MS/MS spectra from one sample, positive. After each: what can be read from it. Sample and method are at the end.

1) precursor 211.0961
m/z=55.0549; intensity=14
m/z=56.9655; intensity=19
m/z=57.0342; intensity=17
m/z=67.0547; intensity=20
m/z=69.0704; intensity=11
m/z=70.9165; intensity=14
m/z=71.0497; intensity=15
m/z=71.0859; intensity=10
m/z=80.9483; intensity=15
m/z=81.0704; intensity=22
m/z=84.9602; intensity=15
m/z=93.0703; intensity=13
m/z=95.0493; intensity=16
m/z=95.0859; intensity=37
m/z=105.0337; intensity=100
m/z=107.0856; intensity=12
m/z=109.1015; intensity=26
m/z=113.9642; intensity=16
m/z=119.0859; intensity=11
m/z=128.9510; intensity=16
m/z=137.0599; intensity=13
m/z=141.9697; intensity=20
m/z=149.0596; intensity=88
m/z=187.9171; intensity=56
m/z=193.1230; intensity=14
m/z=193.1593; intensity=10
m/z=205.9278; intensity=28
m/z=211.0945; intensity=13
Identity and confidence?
Ion formula C11H15O4+; adduct and structure open. Estimated probability 0.97. Eluted at 6.4 min.
Structure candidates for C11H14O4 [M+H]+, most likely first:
  2-(2-Hydroxyethoxy)ethyl benzoate, O=C(OCCOCCO)c1ccccc1: 0.34
  not listed: 0.66
Peaks:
  55.0549 = C4H7+
  57.0342 = C3H5O+
  67.0547 = C5H7+
  69.0704 = C5H9+
  71.0497 = C4H7O+
  71.0859 = C5H11+
  81.0704 = C6H9+
  93.0703 = C7H9+
  95.0493 = C6H7O+
  95.0859 = C7H11+
  105.0337 = C7H5O+
  107.0856 = C8H11+
  109.1015 = C8H13+
  119.0859 = C9H11+
  137.0599 = C8H9O2+
  149.0596 = C9H9O2+

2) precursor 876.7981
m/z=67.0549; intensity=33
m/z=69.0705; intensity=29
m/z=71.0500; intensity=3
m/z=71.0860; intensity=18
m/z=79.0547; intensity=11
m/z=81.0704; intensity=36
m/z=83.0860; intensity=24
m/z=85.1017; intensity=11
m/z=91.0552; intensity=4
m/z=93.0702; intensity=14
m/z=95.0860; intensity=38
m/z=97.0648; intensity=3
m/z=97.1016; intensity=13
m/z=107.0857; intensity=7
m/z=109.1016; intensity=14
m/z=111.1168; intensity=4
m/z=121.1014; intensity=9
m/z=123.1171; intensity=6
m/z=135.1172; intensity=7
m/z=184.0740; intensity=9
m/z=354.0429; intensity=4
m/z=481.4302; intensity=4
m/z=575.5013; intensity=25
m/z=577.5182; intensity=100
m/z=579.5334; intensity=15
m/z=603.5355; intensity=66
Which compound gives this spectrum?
triacylglycerol; TG 52:2; C55H102O6; [M+NH4]+. Eluted at 4.5 min.
Peaks:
  67.0549 = C5H7+
  69.0705 = C5H9+
  71.0860 = C5H11+
  79.0547 = C6H7+
  81.0704 = C6H9+
  83.0860 = C6H11+
  85.1017 = C6H13+
  93.0702 = C7H9+
  95.0860 = C7H11+
  97.1016 = C7H13+
  107.0857 = C8H11+
  109.1016 = C8H13+
  121.1014 = C9H13+
  123.1171 = C9H15+
  135.1172 = C10H15+
  577.5182 = C37H69O4+
  579.5334 = C37H71O4+
  603.5355 = C39H71O4+

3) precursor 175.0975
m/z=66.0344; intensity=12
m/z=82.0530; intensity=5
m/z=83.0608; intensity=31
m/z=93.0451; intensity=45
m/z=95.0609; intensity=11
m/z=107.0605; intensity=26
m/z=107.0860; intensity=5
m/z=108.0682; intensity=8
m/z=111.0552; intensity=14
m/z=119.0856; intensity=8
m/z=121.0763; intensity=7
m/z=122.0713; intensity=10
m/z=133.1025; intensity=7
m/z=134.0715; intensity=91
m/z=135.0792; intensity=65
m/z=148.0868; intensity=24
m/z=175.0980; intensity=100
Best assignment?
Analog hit: a known compound | CCc1noc(C2CN=CNC2)n1 | [M+H-H2O]+ | delta +12.0000 | +C. That gives C9H11N4+. The formula is firmer than the structure. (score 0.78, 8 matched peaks). Eluted at 4.3 min.
Peaks:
  66.0344 = C4H4N+
  93.0451 = C5H5N2+
  95.0609 = C5H7N2+
  107.0605 = C6H7N2+
  121.0763 = C7H9N2+
  122.0713 = C6H8N3+
  134.0715 = C7H8N3+
  135.0792 = C7H9N3+•
  148.0868 = C8H10N3+
  175.0980 = C9H11N4+ precursor

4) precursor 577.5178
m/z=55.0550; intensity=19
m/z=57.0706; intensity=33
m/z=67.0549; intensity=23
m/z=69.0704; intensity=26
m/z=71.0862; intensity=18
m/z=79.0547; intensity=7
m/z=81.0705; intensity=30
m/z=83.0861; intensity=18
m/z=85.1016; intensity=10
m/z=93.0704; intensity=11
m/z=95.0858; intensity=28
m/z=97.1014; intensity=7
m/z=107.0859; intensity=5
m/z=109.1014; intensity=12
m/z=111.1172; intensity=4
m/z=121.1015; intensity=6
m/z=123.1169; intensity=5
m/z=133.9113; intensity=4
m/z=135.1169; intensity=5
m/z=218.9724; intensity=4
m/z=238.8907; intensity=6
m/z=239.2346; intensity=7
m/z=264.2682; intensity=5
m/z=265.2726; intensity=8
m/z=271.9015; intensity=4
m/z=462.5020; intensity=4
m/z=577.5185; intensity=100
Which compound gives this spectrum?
Ion formula C37H69O4+; adduct and structure open. Class: Glycerolipids. Estimated probability 1.00. Eluted at 4.9 min.
Peaks:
  55.0550 = C4H7+
  57.0706 = C4H9+
  67.0549 = C5H7+
  69.0704 = C5H9+
  71.0862 = C5H11+
  79.0547 = C6H7+
  81.0705 = C6H9+
  83.0861 = C6H11+
  85.1016 = C6H13+
  93.0704 = C7H9+
  95.0858 = C7H11+
  97.1014 = C7H13+
  107.0859 = C8H11+
  109.1014 = C8H13+
  111.1172 = C8H15+
  121.1015 = C9H13+
  123.1169 = C9H15+
  135.1169 = C10H15+
  577.5185 = C37H69O4+ precursor

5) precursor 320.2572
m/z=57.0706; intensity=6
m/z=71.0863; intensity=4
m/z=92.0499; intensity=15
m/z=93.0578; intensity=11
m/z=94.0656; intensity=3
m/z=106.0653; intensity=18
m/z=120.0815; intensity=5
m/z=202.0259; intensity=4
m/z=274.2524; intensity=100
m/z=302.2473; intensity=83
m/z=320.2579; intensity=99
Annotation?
C20H34NO2+; most likely C20H33NO2 as [M+H]+. No structure assigned. Estimated probability 0.98. Eluted at 4.2 min.
Peaks:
  57.0706 = C4H9+
  92.0499 = C6H6N+
  93.0578 = C6H7N+•
  106.0653 = C7H8N+
  120.0815 = C8H10N+
  274.2524 = C19H32N+
  302.2473 = C20H32NO+
  320.2579 = C20H34NO2+ precursor

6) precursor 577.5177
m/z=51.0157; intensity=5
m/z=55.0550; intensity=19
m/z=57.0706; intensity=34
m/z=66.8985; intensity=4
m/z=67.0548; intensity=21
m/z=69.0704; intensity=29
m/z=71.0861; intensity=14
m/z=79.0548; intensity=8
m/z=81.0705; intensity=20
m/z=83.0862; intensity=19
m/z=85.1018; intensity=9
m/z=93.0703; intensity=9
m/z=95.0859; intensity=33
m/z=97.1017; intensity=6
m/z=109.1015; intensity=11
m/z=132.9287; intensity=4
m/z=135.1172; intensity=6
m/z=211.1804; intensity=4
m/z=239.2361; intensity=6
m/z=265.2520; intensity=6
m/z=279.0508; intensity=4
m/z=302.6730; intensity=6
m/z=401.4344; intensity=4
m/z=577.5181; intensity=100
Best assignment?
Ion formula C37H69O4+; adduct and structure open. Class: Glycerolipids. Estimated probability 1.00. Eluted at 5.2 min.
Peaks:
  55.0550 = C4H7+
  57.0706 = C4H9+
  67.0548 = C5H7+
  69.0704 = C5H9+
  71.0861 = C5H11+
  79.0548 = C6H7+
  81.0705 = C6H9+
  83.0862 = C6H11+
  85.1018 = C6H13+
  93.0703 = C7H9+
  95.0859 = C7H11+
  97.1017 = C7H13+
  109.1015 = C8H13+
  135.1172 = C10H15+
  239.2361 = C16H31O+
  265.2520 = C18H33O+
  577.5181 = C37H69O4+ precursor

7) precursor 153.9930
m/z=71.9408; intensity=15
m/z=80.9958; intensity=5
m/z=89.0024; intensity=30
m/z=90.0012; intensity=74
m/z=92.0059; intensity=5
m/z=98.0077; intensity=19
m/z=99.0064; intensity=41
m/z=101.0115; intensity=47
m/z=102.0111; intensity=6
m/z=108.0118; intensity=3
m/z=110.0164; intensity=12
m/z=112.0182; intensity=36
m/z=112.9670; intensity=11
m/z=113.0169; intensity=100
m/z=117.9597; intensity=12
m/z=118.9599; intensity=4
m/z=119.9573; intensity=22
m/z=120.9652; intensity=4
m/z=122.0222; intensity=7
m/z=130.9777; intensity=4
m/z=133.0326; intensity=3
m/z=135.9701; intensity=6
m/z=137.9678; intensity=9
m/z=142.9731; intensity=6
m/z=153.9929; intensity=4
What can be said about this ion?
Unknown. Eluted at 5.7 min.

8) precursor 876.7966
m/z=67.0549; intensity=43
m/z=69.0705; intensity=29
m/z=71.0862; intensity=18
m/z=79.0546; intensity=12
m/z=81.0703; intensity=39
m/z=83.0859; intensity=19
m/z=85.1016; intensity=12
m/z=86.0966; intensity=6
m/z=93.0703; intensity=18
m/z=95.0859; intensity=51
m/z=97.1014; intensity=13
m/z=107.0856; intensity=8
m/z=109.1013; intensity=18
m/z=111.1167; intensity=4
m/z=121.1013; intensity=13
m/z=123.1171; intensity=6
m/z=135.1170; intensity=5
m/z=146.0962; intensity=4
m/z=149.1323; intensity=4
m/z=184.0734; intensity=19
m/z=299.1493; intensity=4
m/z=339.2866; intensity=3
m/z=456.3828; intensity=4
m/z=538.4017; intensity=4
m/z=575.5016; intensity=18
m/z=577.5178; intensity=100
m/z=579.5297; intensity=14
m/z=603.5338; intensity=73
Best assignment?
Level 3: TG 52:2 | C55H102O6 | [M+NH4]+. Eluted at 4.0 min.
Peaks:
  67.0549 = C5H7+
  69.0705 = C5H9+
  71.0862 = C5H11+
  79.0546 = C6H7+
  81.0703 = C6H9+
  83.0859 = C6H11+
  85.1016 = C6H13+
  93.0703 = C7H9+
  95.0859 = C7H11+
  97.1014 = C7H13+
  107.0856 = C8H11+
  109.1013 = C8H13+
  111.1167 = C8H15+
  121.1013 = C9H13+
  123.1171 = C9H15+
  135.1170 = C10H15+
  146.0962 = C10H12N+
  149.1323 = C11H17+
  456.3828 = C30H50NO2+
  575.5016 = C37H67O4+
  577.5178 = C37H69O4+
  603.5338 = C39H71O4+

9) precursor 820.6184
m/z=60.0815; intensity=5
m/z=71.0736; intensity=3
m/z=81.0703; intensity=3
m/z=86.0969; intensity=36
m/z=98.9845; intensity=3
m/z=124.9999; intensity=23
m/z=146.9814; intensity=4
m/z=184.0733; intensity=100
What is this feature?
C48H87NO7P+; most likely C48H86NO7P as [M+H]+. No structure assigned. Estimated probability 0.92. Eluted at 5.5 min.
Peaks:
  60.0815 = C3H10N+
  86.0969 = C5H12N+
  124.9999 = C2H6O4P+
  184.0733 = C5H15NO4P+

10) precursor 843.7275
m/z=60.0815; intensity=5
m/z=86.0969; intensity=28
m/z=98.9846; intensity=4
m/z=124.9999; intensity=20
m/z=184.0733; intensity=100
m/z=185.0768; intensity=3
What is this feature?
sphingomyelin; SM 44:1;O2; C49H99N2O6P; [M+H]+. Eluted at 3.8 min.
Peaks:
  60.0815 = C3H10N+
  86.0969 = C5H12N+
  124.9999 = C2H6O4P+
  184.0733 = C5H15NO4P+

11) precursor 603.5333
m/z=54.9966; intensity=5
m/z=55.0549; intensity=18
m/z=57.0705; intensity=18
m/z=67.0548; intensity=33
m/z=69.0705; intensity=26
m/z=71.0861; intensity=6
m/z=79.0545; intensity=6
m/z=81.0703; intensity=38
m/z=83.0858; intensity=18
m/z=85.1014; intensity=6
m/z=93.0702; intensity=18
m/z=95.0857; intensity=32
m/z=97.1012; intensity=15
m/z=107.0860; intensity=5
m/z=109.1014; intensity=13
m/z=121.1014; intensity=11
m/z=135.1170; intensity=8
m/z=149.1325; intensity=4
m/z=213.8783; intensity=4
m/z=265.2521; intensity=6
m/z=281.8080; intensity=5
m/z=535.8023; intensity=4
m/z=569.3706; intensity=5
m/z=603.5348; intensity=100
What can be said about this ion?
C39H71O4+; most likely C39H72O5 as [M+H-H2O]+. No structure assigned. Estimated probability 0.93. Eluted at 5.4 min.
Peaks:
  55.0549 = C4H7+
  57.0705 = C4H9+
  67.0548 = C5H7+
  69.0705 = C5H9+
  71.0861 = C5H11+
  79.0545 = C6H7+
  81.0703 = C6H9+
  83.0858 = C6H11+
  85.1014 = C6H13+
  93.0702 = C7H9+
  95.0857 = C7H11+
  97.1012 = C7H13+
  107.0860 = C8H11+
  109.1014 = C8H13+
  121.1014 = C9H13+
  135.1170 = C10H15+
  149.1325 = C11H17+
  265.2521 = C18H33O+
  603.5348 = C39H71O4+ precursor

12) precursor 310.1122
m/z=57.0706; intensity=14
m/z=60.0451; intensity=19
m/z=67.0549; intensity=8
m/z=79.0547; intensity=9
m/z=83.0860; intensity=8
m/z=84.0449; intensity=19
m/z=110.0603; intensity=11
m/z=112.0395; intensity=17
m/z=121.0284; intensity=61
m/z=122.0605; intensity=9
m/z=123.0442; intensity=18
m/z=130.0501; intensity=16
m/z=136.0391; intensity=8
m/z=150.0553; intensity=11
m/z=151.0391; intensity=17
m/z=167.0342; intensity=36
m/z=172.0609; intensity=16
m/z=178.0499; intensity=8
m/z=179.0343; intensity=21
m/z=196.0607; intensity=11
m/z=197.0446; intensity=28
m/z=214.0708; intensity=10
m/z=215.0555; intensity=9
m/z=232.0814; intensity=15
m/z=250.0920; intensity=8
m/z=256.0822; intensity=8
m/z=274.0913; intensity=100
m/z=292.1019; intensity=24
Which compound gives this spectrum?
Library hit: N-acetylneuraminate; C11H19NO9; [M+H]+; CC(=O)NC1C(O)CC(O)(C(=O)O)OC1C(O)C(O)CO. The isomer Aceneuramic acid (CC(=O)NC(C(O)CC(=O)C(=O)O)C(O)C(O)C(O)CO) fits about as well. Eluted at 5.6 min.
Peaks:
  60.0451 = C2H6NO+
  84.0449 = C4H6NO+
  110.0603 = C6H8NO+
  112.0395 = C5H6NO2+
  121.0284 = C7H5O2+
  122.0605 = C7H8NO+
  123.0442 = C7H7O2+
  130.0501 = C5H8NO3+
  136.0391 = C7H6NO2+
  150.0553 = C8H8NO2+
  151.0391 = C8H7O3+
  167.0342 = C8H7O4+
  172.0609 = C7H10NO4+
  178.0499 = C9H8NO3+
  179.0343 = C9H7O4+
  196.0607 = C9H10NO4+
  197.0446 = C9H9O5+
  214.0708 = C9H12NO5+
  215.0555 = C9H11O6+
  232.0814 = C9H14NO6+
  250.0920 = C9H16NO7+
  256.0822 = C11H14NO6+
  274.0913 = C11H16NO7+
  292.1019 = C11H18NO8+

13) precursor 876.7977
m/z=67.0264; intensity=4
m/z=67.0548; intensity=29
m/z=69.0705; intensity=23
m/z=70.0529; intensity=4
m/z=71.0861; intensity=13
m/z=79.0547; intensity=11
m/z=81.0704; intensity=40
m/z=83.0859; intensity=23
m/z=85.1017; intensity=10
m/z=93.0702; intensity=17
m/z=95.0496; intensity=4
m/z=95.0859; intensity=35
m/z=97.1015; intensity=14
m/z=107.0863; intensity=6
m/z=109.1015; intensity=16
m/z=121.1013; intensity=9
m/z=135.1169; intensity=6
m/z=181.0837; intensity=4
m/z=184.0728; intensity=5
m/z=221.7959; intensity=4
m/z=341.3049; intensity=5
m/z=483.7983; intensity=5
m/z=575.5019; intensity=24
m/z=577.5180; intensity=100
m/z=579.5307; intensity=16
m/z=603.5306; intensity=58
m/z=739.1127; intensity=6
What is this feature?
C55H106NO6+; most likely C55H102O6 as [M+NH4]+. No structure assigned. Class: Glycerolipids. Estimated probability 0.95. Eluted at 5.3 min.
Peaks:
  67.0548 = C5H7+
  69.0705 = C5H9+
  71.0861 = C5H11+
  79.0547 = C6H7+
  81.0704 = C6H9+
  83.0859 = C6H11+
  85.1017 = C6H13+
  93.0702 = C7H9+
  95.0496 = C6H7O+
  95.0859 = C7H11+
  97.1015 = C7H13+
  107.0863 = C8H11+
  109.1015 = C8H13+
  121.1013 = C9H13+
  135.1169 = C10H15+
  341.3049 = C21H41O3+
  575.5019 = C37H67O4+
  577.5180 = C37H69O4+

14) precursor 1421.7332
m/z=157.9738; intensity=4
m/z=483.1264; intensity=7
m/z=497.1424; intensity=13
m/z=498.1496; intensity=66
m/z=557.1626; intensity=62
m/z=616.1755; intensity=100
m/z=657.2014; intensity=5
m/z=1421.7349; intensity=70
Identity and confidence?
Not annotated. Eluted at 4.0 min.

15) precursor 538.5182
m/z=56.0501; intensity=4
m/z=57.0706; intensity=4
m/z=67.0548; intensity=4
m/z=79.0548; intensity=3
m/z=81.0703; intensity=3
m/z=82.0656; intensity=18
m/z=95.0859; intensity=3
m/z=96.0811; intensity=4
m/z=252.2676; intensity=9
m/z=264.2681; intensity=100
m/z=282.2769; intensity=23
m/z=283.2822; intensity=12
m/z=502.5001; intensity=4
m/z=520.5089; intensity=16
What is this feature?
[M+H]+ of C34H67NO3. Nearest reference: Cer 18:1;O2/16:0; the fit is partial. Belongs to ceramide. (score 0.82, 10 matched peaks). Eluted at 4.2 min.
Peaks:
  56.0501 = C3H6N+
  57.0706 = C4H9+
  67.0548 = C5H7+
  81.0703 = C6H9+
  82.0656 = C5H8N+
  95.0859 = C7H11+
  264.2681 = C18H34N+

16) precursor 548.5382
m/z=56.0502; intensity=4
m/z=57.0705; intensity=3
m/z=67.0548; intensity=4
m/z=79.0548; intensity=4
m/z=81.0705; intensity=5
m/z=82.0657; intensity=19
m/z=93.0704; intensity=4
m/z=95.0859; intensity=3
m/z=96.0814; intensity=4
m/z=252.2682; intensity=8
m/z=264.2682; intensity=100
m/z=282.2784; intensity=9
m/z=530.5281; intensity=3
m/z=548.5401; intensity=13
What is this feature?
Ion formula C36H70NO2+; adduct and structure open. Class: Sphingolipids. Estimated probability 1.00. Eluted at 4.4 min.
Peaks:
  67.0548 = C5H7+
  81.0705 = C6H9+
  82.0657 = C5H8N+
  96.0814 = C6H10N+
  252.2682 = C17H34N+
  264.2682 = C18H34N+
  282.2784 = C18H36NO+
  548.5401 = C36H70NO2+ precursor

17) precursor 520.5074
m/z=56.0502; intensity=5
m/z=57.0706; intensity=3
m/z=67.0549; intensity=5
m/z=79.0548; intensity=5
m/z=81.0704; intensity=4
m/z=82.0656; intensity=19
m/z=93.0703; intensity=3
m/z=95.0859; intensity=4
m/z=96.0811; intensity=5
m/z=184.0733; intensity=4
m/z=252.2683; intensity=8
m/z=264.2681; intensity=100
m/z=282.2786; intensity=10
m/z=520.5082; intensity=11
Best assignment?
Ion formula C34H66NO2+; adduct and structure open. Class: Sphingolipids. Estimated probability 1.00. Eluted at 4.1 min.
Peaks:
  56.0502 = C3H6N+
  67.0549 = C5H7+
  79.0548 = C6H7+
  82.0656 = C5H8N+
  96.0811 = C6H10N+
  252.2683 = C17H34N+
  264.2681 = C18H34N+
  282.2786 = C18H36NO+
  520.5082 = C34H66NO2+ precursor

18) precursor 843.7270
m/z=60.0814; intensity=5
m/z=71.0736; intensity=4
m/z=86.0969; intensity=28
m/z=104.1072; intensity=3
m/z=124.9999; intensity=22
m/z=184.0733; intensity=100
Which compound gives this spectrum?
Level 3: SM 44:1;O2 | C49H99N2O6P | [M+H]+. Eluted at 5.6 min.
Peaks:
  60.0814 = C3H10N+
  86.0969 = C5H12N+
  124.9999 = C2H6O4P+
  184.0733 = C5H15NO4P+

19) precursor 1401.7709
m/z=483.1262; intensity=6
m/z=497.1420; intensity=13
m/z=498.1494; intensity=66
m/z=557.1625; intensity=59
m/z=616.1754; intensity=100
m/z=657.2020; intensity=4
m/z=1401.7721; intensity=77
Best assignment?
No annotation. Eluted at 5.6 min.

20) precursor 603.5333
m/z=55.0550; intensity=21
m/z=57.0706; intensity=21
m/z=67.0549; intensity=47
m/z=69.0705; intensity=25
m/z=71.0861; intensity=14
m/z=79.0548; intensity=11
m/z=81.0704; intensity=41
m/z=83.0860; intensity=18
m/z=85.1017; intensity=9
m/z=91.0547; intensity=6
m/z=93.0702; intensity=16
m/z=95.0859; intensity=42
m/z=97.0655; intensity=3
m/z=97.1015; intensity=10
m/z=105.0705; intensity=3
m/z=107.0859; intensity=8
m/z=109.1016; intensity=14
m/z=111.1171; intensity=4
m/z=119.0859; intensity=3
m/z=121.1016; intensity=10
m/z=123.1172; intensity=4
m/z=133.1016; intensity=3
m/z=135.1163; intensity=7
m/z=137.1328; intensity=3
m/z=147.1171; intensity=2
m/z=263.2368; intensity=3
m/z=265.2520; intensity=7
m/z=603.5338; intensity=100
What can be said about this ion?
Ion formula C39H71O4+; adduct and structure open. Class: Glycerolipids. Estimated probability 1.00. Eluted at 3.8 min.
Peaks:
  55.0550 = C4H7+
  57.0706 = C4H9+
  67.0549 = C5H7+
  69.0705 = C5H9+
  71.0861 = C5H11+
  79.0548 = C6H7+
  81.0704 = C6H9+
  83.0860 = C6H11+
  85.1017 = C6H13+
  91.0547 = C7H7+
  93.0702 = C7H9+
  95.0859 = C7H11+
  97.0655 = C6H9O+
  97.1015 = C7H13+
  105.0705 = C8H9+
  107.0859 = C8H11+
  109.1016 = C8H13+
  111.1171 = C8H15+
  119.0859 = C9H11+
  121.1016 = C9H13+
  123.1172 = C9H15+
  133.1016 = C10H13+
  135.1163 = C10H15+
  137.1328 = C10H17+
  147.1171 = C11H15+
  263.2368 = C18H31O+
  265.2520 = C18H33O+
  603.5338 = C39H71O4+ precursor

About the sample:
MS platform: Q Exactive Plus
Method: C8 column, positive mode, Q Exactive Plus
Run type: pooled QC
Study: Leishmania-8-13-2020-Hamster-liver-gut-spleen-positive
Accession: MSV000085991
